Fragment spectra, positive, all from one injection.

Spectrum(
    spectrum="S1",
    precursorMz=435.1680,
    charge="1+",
    ms2={229.001: (1.000, "C5H11O6P2+"), 435.166: (0.969, "C19H33O7P2+ (precursor)"), 183.041: 0.620, 165.030: (0.547, "C5H10O4P+"), 147.021: (0.138, "C5H8O3P+"), 379.110: 0.103, 135.021: (0.072, "C4H8O3P+"), 117.011: 0.071, 159.019: 0.056, 147.119: 0.044}
)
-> Likely formula C19H32O7P2 ([M+H]+, ion C19H33O7P2+). Estimated probability 0.94. Eluted at 117 s.
Structure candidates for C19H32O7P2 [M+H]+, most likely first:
  0.20 CC(C)(C)c1ccc(OP2OCC(CO)(COP(O)O)CO2)c(C(C)(C)C)c1 (in silico)
  0.80 other

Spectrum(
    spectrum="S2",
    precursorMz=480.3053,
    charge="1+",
    ms2={426.355: 1.000, 480.308: (0.831, "C23H47NO7P+ (precursor)"), 429.316: 0.556, 339.289: (0.496, "C21H39O3+"), 363.310: 0.218, 195.122: 0.185, 462.299: (0.167, "C23H45NO6P+ (H2O lost)"), 380.334: 0.088, 308.293: (0.046, "C20H38NO+")}
)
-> Lipid: LPE 18:1 (C23H46NO7P, [M+H]+). Eluted at 112 s.

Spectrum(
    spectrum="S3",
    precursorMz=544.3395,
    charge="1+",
    ms2={184.073: (1.000, "C5H15NO4P+"), 520.340: 0.712, 544.340: (0.603, "C28H51NO7P+ (precursor)"), 518.325: (0.049, "C26H49NO7P+ (C2H2 lost)")}
)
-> Likely formula C28H50NO7P ([M+H]+, ion C28H51NO7P+). Estimated probability 0.94. Eluted at 72 s.

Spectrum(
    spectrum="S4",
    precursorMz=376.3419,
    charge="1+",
    ms2={341.304: (1.000, "C21H41O3+ (H2O + NH3 lost)"), 359.315: (0.495, "C21H43O4+ (NH3 lost)"), 365.323: 0.219, 267.267: (0.211, "C18H35O+"), 376.341: (0.073, "C21H46NO4+ (precursor)"), 285.276: 0.050, 57.071: 0.048}
)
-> Likely formula C21H42O4 ([M+NH4]+, ion C21H46NO4+). Estimated probability 0.98. Eluted at 225 s.

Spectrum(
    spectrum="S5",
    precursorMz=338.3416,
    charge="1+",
    ms2={338.342: (1.000, "C22H44NO+ (precursor)"), 321.315: (0.132, "C22H41O+ (NH3 lost)"), 312.325: 0.125, 303.304: (0.076, "C22H39+ (H2O + NH3 lost)"), 69.072: 0.023, 135.116: (0.022, "C10H15+"), 83.086: (0.020, "C6H11+"), 97.102: (0.019, "C7H13+"), 149.132: (0.018, "C11H17+"), 57.072: 0.017, 55.056: 0.015, 121.100: (0.014, "C9H13+"), 163.147: (0.013, "C12H19+"), 95.086: (0.012, "C7H11+"), 81.070: (0.010, "C6H9+"), 240.232: (0.010, "C15H30NO+ (C7H14 lost)"), 125.096: (0.009, "C8H13O+"), 128.107: (0.009, "C7H14NO+"), 111.117: (0.009, "C8H15+"), 71.087: 0.009, 109.101: (0.008, "C8H13+"), 254.247: (0.008, "C16H32NO+ (C6H12 lost)")}
)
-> Tentative: FA 22:1 amide (C22H43NO, [M+H]+). Double-bond position and branching are not determined. Eluted at 269 s.

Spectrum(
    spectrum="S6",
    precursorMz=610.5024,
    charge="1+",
    ms2={575.465: (1.000, "C36H63O5+ (H2O + NH3 lost)"), 593.475: (0.655, "C36H65O6+ (NH3 lost)"), 557.454: (0.455, "C36H61O4+ (2 H2O + NH3 lost)"), 610.502: (0.209, "C36H68NO6+ (precursor)"), 279.231: (0.123, "C18H31O2+"), 435.346: (0.108, "C27H47O4+"), 403.355: (0.094, "C27H47O2+"), 389.340: (0.072, "C26H45O2+"), 539.442: (0.071, "C36H59O3+ (H9NO3 lost)"), 523.357: 0.057}
)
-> Likely formula C36H64O6 ([M+NH4]+, ion C36H68NO6+). Estimated probability 0.98. Eluted at 111 s.

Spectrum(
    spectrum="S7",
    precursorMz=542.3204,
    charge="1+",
    ms2={542.324: (1.000, "C28H49NO7P+ (precursor)"), 468.308: 0.655, 184.073: (0.606, "C5H15NO4P+"), 230.248: (0.138, "C14H32NO+"), 372.310: (0.122, "C21H42NO4+"), 367.262: 0.056, 450.299: (0.056, "C22H45NO6P+ (C6H4O lost)"), 311.202: 0.048, 407.177: 0.044, 525.181: 0.039, 439.194: 0.035, 407.143: 0.033, 524.307: 0.031}
)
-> Level 3: LPC 20:5 | C28H48NO7P | [M+H]+. Eluted at 66 s.

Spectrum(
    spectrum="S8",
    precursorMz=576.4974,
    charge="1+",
    ms2={279.231: (1.000, "C18H31O2+"), 559.469: (0.992, "C36H63O4+ (NH3 lost)"), 576.494: (0.731, "C36H66NO4+ (precursor)"), 541.463: (0.129, "C36H61O3+ (H2O + NH3 lost)"), 523.446: 0.060, 475.374: 0.050, 137.131: (0.048, "C10H17+"), 447.343: 0.043}
)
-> The ion is C36H66NO4+. Estimated probability 1.00. Eluted at 240 s.

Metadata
Source: Homo sapiens
Material: plasma
Study: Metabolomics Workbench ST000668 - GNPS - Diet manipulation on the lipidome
